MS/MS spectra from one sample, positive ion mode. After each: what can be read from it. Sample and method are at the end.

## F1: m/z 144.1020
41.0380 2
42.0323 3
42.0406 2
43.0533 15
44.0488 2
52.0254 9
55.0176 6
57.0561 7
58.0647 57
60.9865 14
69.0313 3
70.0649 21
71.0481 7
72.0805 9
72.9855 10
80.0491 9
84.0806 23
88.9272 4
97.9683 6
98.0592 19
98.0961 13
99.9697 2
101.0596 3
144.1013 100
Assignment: Ion formula C7H14NO2+; adduct and structure open. Eluted at 2.2 min.
Annotated peaks: 43.0533 C3H7+; 55.0176 C3H3O+ loss of C4H11NO; 58.0647 C3H8N+ loss of C4H6O2; 70.0649 C4H8N+ loss of C3H6O2; 71.0481 C4H7O+ loss of C3H7NO; 72.0805 C4H10N+ loss of C3H4O2; 80.0491 C5H6N+ loss of C2H8O2; 84.0806 C5H10N+ loss of C2H4O2; 98.0592 C5H8NO+ loss of C2H6O; 98.0961 C6H12N+ loss of CH2O2; 101.0596 C5H9O2+ loss of C2H5N; 144.1013 C7H14NO2+ precursor

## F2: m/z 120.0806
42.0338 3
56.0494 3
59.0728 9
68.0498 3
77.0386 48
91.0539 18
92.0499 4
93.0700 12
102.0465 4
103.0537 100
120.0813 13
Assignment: Ion formula C8H10N+; adduct and structure open. Eluted at 2.2 min.
Annotated peaks: 77.0386 C6H5+ loss of C2H5N; 91.0539 C7H7+ loss of CH3N; 93.0700 C7H9+ loss of HCN; 103.0537 C8H7+ loss of NH3; 120.0813 C8H10N+ precursor

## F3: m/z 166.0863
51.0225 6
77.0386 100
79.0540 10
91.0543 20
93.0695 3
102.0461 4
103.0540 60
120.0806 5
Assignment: [M+H]+ of Phenylalanine (C9H11NO2); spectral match. NC(Cc1ccccc1)C(=O)O. Eluted at 2.3 min.
Annotated peaks: 51.0225 C4H3+; 77.0386 C6H5+ phenyl; 79.0540 C6H7+ from *c1ccccc1; 91.0543 C7H7+ benzyl/tropylium; 93.0695 C7H9+ from *Cc1ccccc1; 103.0540 C8H7+ loss of CH5NO2; 120.0806 C8H10N+ phenylalanine immonium

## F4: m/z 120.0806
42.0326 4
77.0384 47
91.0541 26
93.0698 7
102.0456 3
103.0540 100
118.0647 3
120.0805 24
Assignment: Ion formula C8H10N+; adduct and structure open. Eluted at 2.3 min.
Annotated peaks: 77.0384 C6H5+ loss of C2H5N; 91.0541 C7H7+ loss of CH3N; 93.0698 C7H9+ loss of HCN; 103.0540 C8H7+ loss of NH3; 120.0805 C8H10N+ precursor

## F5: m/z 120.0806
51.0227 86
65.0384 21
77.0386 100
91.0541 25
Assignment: Ion formula C8H10N+; adduct and structure open. Eluted at 2.3 min.
Annotated peaks: 51.0227 C4H3+ loss of C4H7N; 65.0384 C5H5+ loss of C3H5N; 77.0386 C6H5+ loss of C2H5N; 91.0541 C7H7+ loss of CH3N

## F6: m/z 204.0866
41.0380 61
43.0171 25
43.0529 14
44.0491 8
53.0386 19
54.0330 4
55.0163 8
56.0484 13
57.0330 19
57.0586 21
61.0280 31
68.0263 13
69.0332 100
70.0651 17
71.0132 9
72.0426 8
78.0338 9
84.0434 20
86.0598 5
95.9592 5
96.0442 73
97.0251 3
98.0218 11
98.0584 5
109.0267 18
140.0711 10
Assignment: Ion formula C8H14NO5+; adduct and structure open. Possibly formed in the source. Eluted at 2.3 min.
Annotated peaks: 41.0380 C3H5+; 43.0171 C2H3O+; 44.0491 C2H6N+; 53.0386 C4H5+; 56.0484 C3H6N+; 57.0330 C3H5O+; 61.0280 C2H5O2+; 69.0332 C4H5O+; 70.0651 C4H8N+; 71.0132 C3H3O2+; 78.0338 C5H4N+; 84.0434 C4H6NO+; 86.0598 C4H8NO+; 96.0442 C5H6NO+; 140.0711 C7H10NO2+ loss of CH2O2 + H2O

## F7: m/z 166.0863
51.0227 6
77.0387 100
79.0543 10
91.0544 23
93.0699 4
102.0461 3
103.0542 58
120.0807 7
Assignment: C9H11NO2, seen as [M+H]+. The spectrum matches Phenylalanine, NC(Cc1ccccc1)C(=O)O (MSI level 2). Eluted at 2.3 min.
Annotated peaks: 51.0227 C4H3+; 77.0387 C6H5+ phenyl; 79.0543 C6H7+ from *c1ccccc1; 91.0544 C7H7+ benzyl/tropylium; 93.0699 C7H9+ from *Cc1ccccc1; 103.0542 C8H7+ loss of CH5NO2; 120.0807 C8H10N+ phenylalanine immonium

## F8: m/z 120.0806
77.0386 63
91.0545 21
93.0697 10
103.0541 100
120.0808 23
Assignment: Ion formula C8H10N+; adduct and structure open. Eluted at 2.3 min.
Annotated peaks: 77.0386 C6H5+ loss of C2H5N; 91.0545 C7H7+ loss of CH3N; 93.0697 C7H9+ loss of HCN; 103.0541 C8H7+ loss of NH3; 120.0808 C8H10N+ precursor

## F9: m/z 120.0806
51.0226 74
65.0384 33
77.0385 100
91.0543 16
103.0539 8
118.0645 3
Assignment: Ion formula C8H10N+; adduct and structure open. Likely class: Benzene and substituted derivatives. Eluted at 2.3 min.
Annotated peaks: 51.0226 C4H3+ loss of C4H7N; 65.0384 C5H5+ loss of C3H5N; 77.0385 C6H5+ loss of C2H5N; 91.0543 C7H7+ loss of CH3N; 103.0539 C8H7+ loss of NH3

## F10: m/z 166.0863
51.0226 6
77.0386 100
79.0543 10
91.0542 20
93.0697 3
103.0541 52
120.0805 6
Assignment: [M+H]+ of Phenylalanine (C9H11NO2); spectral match. C(=O)(O)C(N)Cc1ccccc1. Eluted at 2.3 min.
Annotated peaks: 51.0226 C4H3+; 77.0386 C6H5+ phenyl; 79.0543 C6H7+ from *c1ccccc1; 91.0542 C7H7+ benzyl/tropylium; 93.0697 C7H9+ from *Cc1ccccc1; 103.0541 C8H7+ loss of CH5NO2; 120.0805 C8H10N+ phenylalanine immonium

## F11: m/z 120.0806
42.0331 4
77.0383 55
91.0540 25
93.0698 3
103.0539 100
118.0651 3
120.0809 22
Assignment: Ion formula C8H10N+; adduct and structure open. Eluted at 2.3 min.
Annotated peaks: 42.0331 C2H4N+ loss of C6H6; 77.0383 C6H5+ loss of C2H5N; 91.0540 C7H7+ loss of CH3N; 103.0539 C8H7+ loss of NH3; 120.0809 C8H10N+ precursor

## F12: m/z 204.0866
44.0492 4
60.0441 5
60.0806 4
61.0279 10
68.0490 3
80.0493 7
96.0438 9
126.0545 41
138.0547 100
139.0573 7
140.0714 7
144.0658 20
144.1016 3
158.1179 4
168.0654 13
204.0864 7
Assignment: Ion formula C8H14NO5+; adduct and structure open. Possibly formed in the source. Eluted at 2.3 min.
Annotated peaks: 60.0441 C2H6NO+; 61.0279 C2H5O2+; 80.0493 C5H6N+; 96.0438 C5H6NO+; 126.0545 C6H8NO2+ loss of C2H6O3; 138.0547 C7H8NO2+ loss of CH6O3; 144.0658 C6H10NO3+ loss of C2H4O2; 168.0654 C8H10NO3+ loss of 2 H2O; 204.0864 C8H14NO5+ precursor

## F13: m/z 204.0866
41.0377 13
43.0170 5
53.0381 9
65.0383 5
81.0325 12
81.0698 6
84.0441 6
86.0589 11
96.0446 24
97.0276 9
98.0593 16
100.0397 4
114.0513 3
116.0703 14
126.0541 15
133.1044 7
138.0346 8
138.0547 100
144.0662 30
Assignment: Ion formula C8H14NO5+; adduct and structure open. Possibly formed in the source. Eluted at 2.3 min.
Annotated peaks: 41.0377 C3H5+; 43.0170 C2H3O+; 53.0381 C4H5+; 65.0383 C5H5+; 81.0325 C5H5O+; 81.0698 C6H9+; 84.0441 C4H6NO+; 96.0446 C5H6NO+; 97.0276 C5H5O2+; 98.0593 C5H8NO+; 116.0703 C5H10NO2+ loss of C3H4O3; 126.0541 C6H8NO2+ loss of C2H6O3; 138.0547 C7H8NO2+ loss of CH6O3; 144.0662 C6H10NO3+ loss of C2H4O2

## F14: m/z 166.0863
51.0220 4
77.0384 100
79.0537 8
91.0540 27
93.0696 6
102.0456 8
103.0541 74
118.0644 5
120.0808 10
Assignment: Phenylalanine, C9H11NO2, [M+H]+, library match (level 2). SMILES NC(Cc1ccccc1)C(=O)O. Eluted at 2.4 min.
Annotated peaks: 51.0220 C4H3+; 77.0384 C6H5+ phenyl; 79.0537 C6H7+ from *c1ccccc1; 91.0540 C7H7+ benzyl/tropylium; 93.0696 C7H9+ from *Cc1ccccc1; 103.0541 C8H7+ loss of CH5NO2; 118.0644 C8H8N+ loss of CH4O2; 120.0808 C8H10N+ phenylalanine immonium

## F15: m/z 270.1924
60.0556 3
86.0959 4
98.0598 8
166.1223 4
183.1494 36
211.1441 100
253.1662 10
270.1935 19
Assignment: Likely formula C12H23N5O2 ([M+H]+, ion C12H24N5O2+). Likely class: Carboxylic acids and derivatives. Eluted at 2.5 min.
Annotated peaks: 98.0598 C5H8NO+; 166.1223 C10H16NO+; 183.1494 C10H19N2O+ loss of C2H5N3O; 211.1441 C11H19N2O2+ loss of CH5N3; 253.1662 C12H21N4O2+ loss of NH3; 270.1935 C12H24N5O2+ precursor
Chance of each structure for C12H23N5O2 [M+H]+: 0.44 cyclo(L-Leu-Arg), CC(C)CC1NC(=O)C(CCCNC(=N)N)NC1=O; 0.07 CCC(C)C1NC(=O)C(CCCNC(=N)N)NC1=O (in silico); 0.49 not listed

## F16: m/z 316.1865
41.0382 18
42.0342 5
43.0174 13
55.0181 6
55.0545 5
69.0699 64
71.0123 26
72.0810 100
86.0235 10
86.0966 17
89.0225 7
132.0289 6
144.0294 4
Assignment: Level 3: related to the [M+H]+ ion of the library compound, CC(C)CCNC(=O)C(CC(C)C)NC(=O)C1OC1C(=O)O, with +N -CH (+0.9952 Da). 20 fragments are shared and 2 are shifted. Ion C14H26N3O5+, neutral C14H25N3O5. Treat the relationship as a lead only. Eluted at 2.5 min.
Annotated peaks: 41.0382 C3H5+; 42.0342 C2H4N+; 43.0174 C2H3O+; 55.0181 C3H3O+; 69.0699 C5H9+; 71.0123 C3H3O2+; 72.0810 C4H10N+; 86.0235 C3H4NO2+; 86.0966 C5H12N+; 89.0225 C3H5O3+; 132.0289 C4H6NO4+; 144.0294 C5H6NO4+

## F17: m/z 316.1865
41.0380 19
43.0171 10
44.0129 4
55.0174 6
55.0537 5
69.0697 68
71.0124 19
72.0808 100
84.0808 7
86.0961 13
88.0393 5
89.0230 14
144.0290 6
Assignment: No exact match. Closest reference: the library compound, CC(C)CCNC(=O)C(CC(C)C)NC(=O)C1OC1C(=O)O ([M+H]+ 315.1914), shifted by +0.9952 (+N -CH). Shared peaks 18, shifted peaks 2. Formula C14H25N3O5, [M+H]+. Treat the relationship as a lead only. Eluted at 2.5 min.
Annotated peaks: 41.0380 C3H5+; 43.0171 C2H3O+; 44.0129 CH2NO+; 55.0174 C3H3O+; 69.0697 C5H9+; 71.0124 C3H3O2+; 72.0808 C4H10N+; 84.0808 C5H10N+; 86.0961 C5H12N+; 88.0393 C3H6NO2+; 89.0230 C3H5O3+; 144.0290 C5H6NO4+

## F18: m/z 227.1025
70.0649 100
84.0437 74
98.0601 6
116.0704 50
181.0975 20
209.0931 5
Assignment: [M+H]+, C10H14N2O4, O=C1CCC(C(=O)N2CCCC2C(=O)O)N1, PyroGlu-Pro [level 2]. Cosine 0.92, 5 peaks. Eluted at 2.5 min.
Annotated peaks: 70.0649 C4H8N+ pyrrolinium (proline/pyrrolidine immonium); 84.0437 C4H6NO+ from *C1CCC(=O)N1; 98.0601 C5H8NO+; 116.0704 C5H10NO2+; 181.0975 C9H13N2O2+ loss of CH2O2

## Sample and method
Sample origin: Aspergillus section Flavi
Instrument: Agilent Quadrupole Time-of-Flight LC/MS
Preparation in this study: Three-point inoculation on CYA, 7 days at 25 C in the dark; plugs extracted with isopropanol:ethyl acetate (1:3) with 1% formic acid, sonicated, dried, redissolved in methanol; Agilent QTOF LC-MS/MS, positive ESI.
This injection: time: 7 days; medium: Czapek yeast agar (CYA); material: agar culture plugs; extract: isopropanol:ethyl acetate (1:3) with 1% formic acid
Project: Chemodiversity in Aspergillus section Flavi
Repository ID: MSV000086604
